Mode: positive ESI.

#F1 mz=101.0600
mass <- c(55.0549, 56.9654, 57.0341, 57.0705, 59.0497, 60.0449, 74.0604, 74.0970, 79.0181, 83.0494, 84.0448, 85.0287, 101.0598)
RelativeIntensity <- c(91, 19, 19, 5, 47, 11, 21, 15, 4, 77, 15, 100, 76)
Fragments: 85.0287 C4H5O2+, 83.0494 C5H7O+, 59.0497 C3H7O+, 57.0705 C4H9+, 57.0341 C3H5O+, 55.0549 C4H7+. Likely formula C5H8O2 ([M+H]+, ion C5H9O2+). Observed at 4.4 min.
Candidates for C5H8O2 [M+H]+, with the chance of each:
0.35 Acetylacetone, CC(=O)CC(C)=O
0.10 4-Oxopentanal, CC(=O)CCC=O
0.09 Glutaraldehyde, O=CCCCC=O
0.46 none of these

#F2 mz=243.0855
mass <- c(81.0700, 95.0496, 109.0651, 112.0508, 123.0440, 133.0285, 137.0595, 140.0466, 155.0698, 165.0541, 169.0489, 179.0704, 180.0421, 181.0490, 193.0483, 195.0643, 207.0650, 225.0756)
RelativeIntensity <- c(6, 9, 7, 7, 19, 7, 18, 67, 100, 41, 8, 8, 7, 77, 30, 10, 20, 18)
Fragments: 207.0650 C11H11O4+, 181.0490 C9H9O4+, 165.0541 C9H9O3+, 155.0698 C8H11O3+. Likely formula C11H14O6 ([M+H]+, ion C11H15O6+). Likely class: Organooxygen compounds. Observed at 4.5 min.
Candidates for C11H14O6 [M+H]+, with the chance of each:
0.48 2,3-dihydroxy-1-(4-hydroxy-3,5-dimethoxyphenyl)propan-1-one, COc1cc(C(=O)C(O)CO)cc(OC)c1O
0.04 methyl 2-hydroxy-2-(4-hydroxy-3,5-dimethoxyphenyl)acetate, COC(=O)C(O)c1cc(OC)c(O)c(OC)c1
0.48 none of these

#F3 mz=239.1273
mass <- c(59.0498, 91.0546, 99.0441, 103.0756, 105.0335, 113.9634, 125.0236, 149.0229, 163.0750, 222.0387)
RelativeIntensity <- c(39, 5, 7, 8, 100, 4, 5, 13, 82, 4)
Assigned ions: 163.0750 C10H11O2+, 105.0335 C7H5O+, 103.0756 C5H11O2+, 99.0441 C5H7O2+, 91.0546 C7H7+, 59.0498 C3H7O+. Likely formula C13H18O4 ([M+H]+, ion C13H19O4+). Observed at 4.5 min.
Candidates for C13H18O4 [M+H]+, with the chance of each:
0.14 2-[2-(2-methoxyethoxy)ethoxy]-1-phenylethanone, COCCOCCOCC(=O)c1ccccc1
0.09 1-(2-hydroxypropoxy)propan-2-yl benzoate, CC(O)COCC(C)OC(=O)c1ccccc1
0.77 none of these

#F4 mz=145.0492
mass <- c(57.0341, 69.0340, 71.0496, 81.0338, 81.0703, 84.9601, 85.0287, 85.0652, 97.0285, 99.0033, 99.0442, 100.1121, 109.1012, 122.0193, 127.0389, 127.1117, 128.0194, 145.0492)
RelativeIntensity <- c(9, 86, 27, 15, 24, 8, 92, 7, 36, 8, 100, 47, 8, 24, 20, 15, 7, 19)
Main product ions: 99.0442 C5H7O2+, 85.0287 C4H5O2+, 69.0340 C4H5O+. Ion formula C6H9O4+; adduct and structure open. Observed at 4.5 min.

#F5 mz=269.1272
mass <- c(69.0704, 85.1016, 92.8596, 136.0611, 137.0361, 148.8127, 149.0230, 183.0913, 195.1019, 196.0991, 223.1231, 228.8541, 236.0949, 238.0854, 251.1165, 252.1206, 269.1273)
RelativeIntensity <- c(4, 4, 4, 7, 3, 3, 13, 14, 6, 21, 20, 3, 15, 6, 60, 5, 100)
Likely formula C16H16N2O2 ([M+H]+, ion C16H17N2O2+). Observed at 4.5 min.
Candidates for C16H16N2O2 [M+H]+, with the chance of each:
0.14 Rugulovasine B, CNC1Cc2c[nH]c3cccc(c23)C12C=C(C)C(=O)O2
0.14 CC1=CC2(O)c3cccc4[nH]cc(c34)CC2N(C)C1=O
0.03 CN1CC(C(=O)O)=CC2c3cccc4[nH]cc(c34)CC21
0.69 none of these

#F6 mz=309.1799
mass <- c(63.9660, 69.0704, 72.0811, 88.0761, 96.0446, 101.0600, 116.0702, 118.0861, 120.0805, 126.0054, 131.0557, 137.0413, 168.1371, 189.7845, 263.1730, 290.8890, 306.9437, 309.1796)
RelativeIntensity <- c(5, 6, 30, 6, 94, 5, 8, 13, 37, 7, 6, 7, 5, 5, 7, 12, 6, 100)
Main product ions: 120.0805 C8H10N+, 96.0446 C5H6NO+, 72.0811 C4H10N+. Ion formula probably C16H25N2O4+. Observed at 4.6 min.

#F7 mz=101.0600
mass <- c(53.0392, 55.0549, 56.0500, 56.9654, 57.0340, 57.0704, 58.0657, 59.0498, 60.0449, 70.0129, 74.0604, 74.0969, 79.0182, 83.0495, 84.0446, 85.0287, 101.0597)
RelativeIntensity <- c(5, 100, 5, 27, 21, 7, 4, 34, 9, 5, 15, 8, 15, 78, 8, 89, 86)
Likely formula C5H8O2 ([M+H]+, ion C5H9O2+). Observed at 4.6 min.
Candidates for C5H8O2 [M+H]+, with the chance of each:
0.35 Acetylacetone, CC(=O)CC(C)=O
0.10 4-Oxopentanal, CC(=O)CCC=O
0.09 Glutaraldehyde, O=CCCCC=O
0.46 none of these

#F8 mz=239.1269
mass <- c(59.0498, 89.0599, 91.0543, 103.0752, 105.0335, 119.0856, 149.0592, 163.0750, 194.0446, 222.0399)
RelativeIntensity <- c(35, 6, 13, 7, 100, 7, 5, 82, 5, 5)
Likely formula C13H18O4 ([M+H]+, ion C13H19O4+). Observed at 4.7 min.
Candidates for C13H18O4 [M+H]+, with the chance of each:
0.14 2-[2-(2-methoxyethoxy)ethoxy]-1-phenylethanone, COCCOCCOCC(=O)c1ccccc1
0.09 1-(2-hydroxypropoxy)propan-2-yl benzoate, CC(O)COCC(C)OC(=O)c1ccccc1
0.77 none of these

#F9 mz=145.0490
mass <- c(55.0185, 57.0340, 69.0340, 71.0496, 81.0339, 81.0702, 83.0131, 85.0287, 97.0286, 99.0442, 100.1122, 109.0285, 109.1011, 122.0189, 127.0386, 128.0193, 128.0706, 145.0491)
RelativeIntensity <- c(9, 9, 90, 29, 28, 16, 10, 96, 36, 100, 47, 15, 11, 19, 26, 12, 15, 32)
Fragment formulas: 99.0442 C5H7O2+, 97.0286 C5H5O2+, 85.0287 C4H5O2+, 69.0340 C4H5O+. Ion formula C6H9O4+; adduct and structure open. Observed at 4.7 min.

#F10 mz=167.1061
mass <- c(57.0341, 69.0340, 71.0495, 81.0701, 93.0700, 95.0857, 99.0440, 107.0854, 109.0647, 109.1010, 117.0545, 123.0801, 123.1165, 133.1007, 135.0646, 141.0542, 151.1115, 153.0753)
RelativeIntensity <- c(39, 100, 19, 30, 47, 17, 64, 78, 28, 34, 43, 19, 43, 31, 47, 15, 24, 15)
Fragments: 107.0854 C8H11+, 69.0340 C4H5O+. Ion formula C10H15O2+; adduct and structure open. Observed at 4.7 min.

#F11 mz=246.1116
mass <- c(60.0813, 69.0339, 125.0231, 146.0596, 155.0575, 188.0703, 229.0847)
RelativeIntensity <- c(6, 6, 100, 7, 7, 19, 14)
Ion formula C14H16NO3+; adduct and structure open. Likely class: Kavalactones. Observed at 4.7 min.

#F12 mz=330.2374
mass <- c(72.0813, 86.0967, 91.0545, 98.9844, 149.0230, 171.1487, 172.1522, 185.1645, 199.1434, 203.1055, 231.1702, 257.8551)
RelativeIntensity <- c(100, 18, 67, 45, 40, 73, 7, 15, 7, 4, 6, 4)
Main product ions: 171.1487 C9H19N2O+, 91.0545 C7H7+, 72.0813 C4H10N+. Likely formula C16H31N3O4 ([M+H]+, ion C16H32N3O4+). Observed at 4.8 min.

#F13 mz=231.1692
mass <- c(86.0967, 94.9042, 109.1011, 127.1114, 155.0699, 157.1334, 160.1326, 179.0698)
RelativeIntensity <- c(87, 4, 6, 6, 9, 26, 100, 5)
Assigned ions: 160.1326 C8H18NO2+, 157.1334 C8H17N2O+, 127.1114 C8H15O+, 109.1011 C8H13+, 86.0967 C5H12N+. Likely formula C11H22N2O3 ([M+H]+, ion C11H23N2O3+). Likely class: Carboxylic acids and derivatives. Observed at 4.8 min.
Candidates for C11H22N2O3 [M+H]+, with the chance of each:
0.30 CCOC(=O)C(CC(C)C)NC(=O)C(C)N
0.15 ethyl 2-[[(2S)-2-aminopropanoyl]amino]-3-methylpentanoate, CCOC(=O)C(NC(=O)C(C)N)C(C)CC
0.55 none of these

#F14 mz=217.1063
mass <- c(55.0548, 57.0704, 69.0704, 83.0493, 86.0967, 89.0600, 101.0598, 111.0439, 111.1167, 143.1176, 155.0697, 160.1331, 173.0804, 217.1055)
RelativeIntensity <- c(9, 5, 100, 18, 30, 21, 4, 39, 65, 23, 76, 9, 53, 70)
Main product ions: 155.0697 C8H11O3+, 111.1167 C8H15+, 69.0704 C5H9+. Formula only (level 4): C10H16O5, [M+H]+. Observed at 4.8 min.

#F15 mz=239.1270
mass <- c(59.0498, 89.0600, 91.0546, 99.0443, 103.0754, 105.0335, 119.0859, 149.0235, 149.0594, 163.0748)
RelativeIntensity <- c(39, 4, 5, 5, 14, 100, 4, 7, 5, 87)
Main product ions: 163.0748 C10H11O2+, 105.0335 C7H5O+, 59.0498 C3H7O+. Likely formula C13H18O4 ([M+H]+, ion C13H19O4+). Observed at 4.8 min.
Candidates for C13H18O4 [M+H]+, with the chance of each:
0.14 2-[2-(2-methoxyethoxy)ethoxy]-1-phenylethanone, COCCOCCOCC(=O)c1ccccc1
0.09 1-(2-hydroxypropoxy)propan-2-yl benzoate, CC(O)COCC(C)OC(=O)c1ccccc1
0.77 none of these

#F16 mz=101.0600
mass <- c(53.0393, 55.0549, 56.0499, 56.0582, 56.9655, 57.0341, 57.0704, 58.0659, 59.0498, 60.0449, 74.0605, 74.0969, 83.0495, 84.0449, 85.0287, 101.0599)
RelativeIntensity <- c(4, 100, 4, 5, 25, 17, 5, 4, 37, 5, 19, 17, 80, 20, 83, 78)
Fragments: 85.0287 C4H5O2+, 83.0495 C5H7O+, 55.0549 C4H7+. Likely formula C5H8O2 ([M+H]+, ion C5H9O2+). Observed at 4.9 min.
Candidates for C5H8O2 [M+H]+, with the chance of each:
0.35 Acetylacetone, CC(=O)CC(C)=O
0.10 4-Oxopentanal, CC(=O)CCC=O
0.09 Glutaraldehyde, O=CCCCC=O
0.46 none of these

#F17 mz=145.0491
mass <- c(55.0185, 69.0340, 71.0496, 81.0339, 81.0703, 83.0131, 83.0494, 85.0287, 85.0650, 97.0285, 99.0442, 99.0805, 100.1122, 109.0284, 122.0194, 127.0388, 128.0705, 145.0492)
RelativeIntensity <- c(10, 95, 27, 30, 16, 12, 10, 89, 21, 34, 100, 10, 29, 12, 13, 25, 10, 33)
Fragments: 99.0442 C5H7O2+, 85.0287 C4H5O2+, 69.0340 C4H5O+. Ion formula C6H9O4+; adduct and structure open. Observed at 4.9 min.

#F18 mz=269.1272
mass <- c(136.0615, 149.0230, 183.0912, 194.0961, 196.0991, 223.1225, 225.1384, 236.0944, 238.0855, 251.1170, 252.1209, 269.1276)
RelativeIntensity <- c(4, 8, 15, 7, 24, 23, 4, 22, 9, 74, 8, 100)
Fragments: 251.1170 C16H15N2O+, 238.0855 C15H12NO2+, 225.1384 C15H17N2+, 223.1225 C15H15N2+, 194.0961 C14H12N+, 183.0912 C12H11N2+. Likely formula C16H16N2O2 ([M+H]+, ion C16H17N2O2+). Observed at 4.9 min.
Candidates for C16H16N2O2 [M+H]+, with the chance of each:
0.48 Rugulovasine B, CNC1Cc2c[nH]c3cccc(c23)C12C=C(C)C(=O)O2
0.17 CC1=CC2(O)c3cccc4[nH]cc(c34)CC2N(C)C1=O
0.35 none of these

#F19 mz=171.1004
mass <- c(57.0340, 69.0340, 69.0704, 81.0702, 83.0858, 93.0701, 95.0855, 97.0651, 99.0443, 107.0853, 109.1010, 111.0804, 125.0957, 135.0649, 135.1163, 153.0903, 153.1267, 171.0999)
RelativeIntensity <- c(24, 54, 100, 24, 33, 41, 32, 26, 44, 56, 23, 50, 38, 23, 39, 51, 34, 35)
Likely formula C9H14O3 ([M+H]+, ion C9H15O3+). Observed at 4.9 min.
Candidates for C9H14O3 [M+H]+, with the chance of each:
0.18 4-hydroxybut-2-enyl 2-methylbut-2-enoate, CC=C(C)C(=O)OCC=CCO
0.04 [(Z)-hex-2-enyl] 2-oxopropanoate, CCCC=CCOC(=O)C(C)=O
0.78 none of these

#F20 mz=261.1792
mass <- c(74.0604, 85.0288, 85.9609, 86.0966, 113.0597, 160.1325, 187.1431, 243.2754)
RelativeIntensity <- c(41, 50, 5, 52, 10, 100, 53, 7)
Main product ions: 187.1431 C9H19N2O2+, 160.1325 C8H18NO2+, 86.0966 C5H12N+. Likely formula C12H24N2O4 ([M+H]+, ion C12H25N2O4+). Likely class: Carboxylic acids and derivatives. Observed at 4.9 min.

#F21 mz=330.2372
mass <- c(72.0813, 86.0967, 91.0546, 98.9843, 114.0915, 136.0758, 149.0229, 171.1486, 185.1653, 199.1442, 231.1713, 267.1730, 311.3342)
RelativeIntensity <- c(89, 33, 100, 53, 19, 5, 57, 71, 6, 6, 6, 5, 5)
Fragments: 171.1486 C9H19N2O+, 149.0229 C8H5O3+, 91.0546 C7H7+, 72.0813 C4H10N+. Likely formula C16H31N3O4 ([M+H]+, ion C16H32N3O4+). Observed at 5.0 min.

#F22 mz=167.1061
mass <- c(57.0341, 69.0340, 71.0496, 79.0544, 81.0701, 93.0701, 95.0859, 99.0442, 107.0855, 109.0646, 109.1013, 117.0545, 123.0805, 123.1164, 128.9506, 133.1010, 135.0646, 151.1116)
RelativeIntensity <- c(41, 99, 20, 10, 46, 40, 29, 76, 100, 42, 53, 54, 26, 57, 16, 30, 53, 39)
Main product ions: 107.0855 C8H11+, 99.0442 C5H7O2+, 69.0340 C4H5O+. Ion formula C10H15O2+; adduct and structure open. Observed at 5.0 min.

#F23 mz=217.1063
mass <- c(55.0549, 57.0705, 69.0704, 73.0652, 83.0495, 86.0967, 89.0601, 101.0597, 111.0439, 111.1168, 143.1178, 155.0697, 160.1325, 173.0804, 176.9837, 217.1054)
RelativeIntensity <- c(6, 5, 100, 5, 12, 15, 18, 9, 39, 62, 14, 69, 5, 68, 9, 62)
Fragments: 173.0804 C8H13O4+, 155.0697 C8H11O3+, 111.1168 C8H15+, 69.0704 C5H9+. Formula C10H16O5 ([M+H]+), rings plus double bonds: 3. No structure assigned. Observed at 5.0 min.

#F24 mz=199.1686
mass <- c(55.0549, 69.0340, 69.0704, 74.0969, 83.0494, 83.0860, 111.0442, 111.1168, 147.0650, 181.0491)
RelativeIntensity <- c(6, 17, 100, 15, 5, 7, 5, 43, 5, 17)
Assigned ions: 111.1168 C8H15+, 83.0860 C6H11+, 69.0704 C5H9+, 69.0340 C4H5O+. Ion formula probably C12H23O2+. Observed at 5.0 min.

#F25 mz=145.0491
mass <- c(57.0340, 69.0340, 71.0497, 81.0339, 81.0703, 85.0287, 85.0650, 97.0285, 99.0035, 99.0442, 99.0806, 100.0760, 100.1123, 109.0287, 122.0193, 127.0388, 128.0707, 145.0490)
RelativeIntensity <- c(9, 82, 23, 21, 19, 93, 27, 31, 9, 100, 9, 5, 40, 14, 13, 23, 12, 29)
Fragments: 127.0388 C6H7O3+, 99.0442 C5H7O2+, 97.0285 C5H5O2+, 85.0287 C4H5O2+, 71.0497 C4H7O+, 69.0340 C4H5O+. Ion formula C6H9O4+; adduct and structure open. Observed at 5.0 min.

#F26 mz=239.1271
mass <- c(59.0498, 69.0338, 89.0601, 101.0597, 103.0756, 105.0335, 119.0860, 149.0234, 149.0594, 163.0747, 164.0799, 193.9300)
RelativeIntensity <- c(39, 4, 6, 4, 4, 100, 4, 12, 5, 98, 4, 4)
Main product ions: 163.0747 C10H11O2+, 105.0335 C7H5O+. Likely formula C13H18O4 ([M+H]+, ion C13H19O4+). Observed at 5.0 min.
Candidates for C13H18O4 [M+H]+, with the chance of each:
0.14 2-[2-(2-methoxyethoxy)ethoxy]-1-phenylethanone, COCCOCCOCC(=O)c1ccccc1
0.09 1-(2-hydroxypropoxy)propan-2-yl benzoate, CC(O)COCC(C)OC(=O)c1ccccc1
0.77 none of these

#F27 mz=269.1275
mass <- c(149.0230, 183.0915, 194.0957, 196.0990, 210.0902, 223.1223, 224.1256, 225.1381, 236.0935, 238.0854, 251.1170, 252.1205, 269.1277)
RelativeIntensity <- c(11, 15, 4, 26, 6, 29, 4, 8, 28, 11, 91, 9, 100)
Main product ions: 251.1170 C16H15N2O+, 238.0854 C15H12NO2+, 223.1223 C15H15N2+, 183.0915 C12H11N2+. Likely formula C16H16N2O2 ([M+H]+, ion C16H17N2O2+). Observed at 5.1 min.
Candidates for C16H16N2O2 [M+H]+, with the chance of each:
0.48 Rugulovasine B, CNC1Cc2c[nH]c3cccc(c23)C12C=C(C)C(=O)O2
0.17 CC1=CC2(O)c3cccc4[nH]cc(c34)CC2N(C)C1=O
0.35 none of these

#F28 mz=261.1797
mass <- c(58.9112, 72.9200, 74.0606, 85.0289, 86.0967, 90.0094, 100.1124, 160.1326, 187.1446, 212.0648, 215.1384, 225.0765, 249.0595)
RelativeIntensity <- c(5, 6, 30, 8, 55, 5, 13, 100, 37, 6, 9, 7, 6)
Fragments: 187.1446 C9H19N2O2+, 160.1326 C8H18NO2+, 86.0967 C5H12N+, 74.0606 C3H8NO+. Likely formula C12H24N2O4 ([M+H]+, ion C12H25N2O4+). Likely class: Carboxylic acids and derivatives. Observed at 5.1 min.

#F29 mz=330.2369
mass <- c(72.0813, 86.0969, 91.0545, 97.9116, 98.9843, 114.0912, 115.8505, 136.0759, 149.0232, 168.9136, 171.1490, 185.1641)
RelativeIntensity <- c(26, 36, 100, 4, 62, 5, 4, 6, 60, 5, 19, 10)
Fragments: 149.0232 C8H5O3+, 91.0545 C7H7+, 86.0969 C5H12N+, 72.0813 C4H10N+. Likely formula C16H31N3O4 ([M+H]+, ion C16H32N3O4+). Observed at 5.2 min.

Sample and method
Listed for the study as a whole: Bacteria, Fungi
Instrument: Q Exactive Plus
Study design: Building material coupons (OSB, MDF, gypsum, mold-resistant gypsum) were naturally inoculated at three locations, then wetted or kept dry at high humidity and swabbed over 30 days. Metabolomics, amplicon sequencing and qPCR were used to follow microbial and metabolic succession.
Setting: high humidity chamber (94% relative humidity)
Material: building material coupon swab
Dataset: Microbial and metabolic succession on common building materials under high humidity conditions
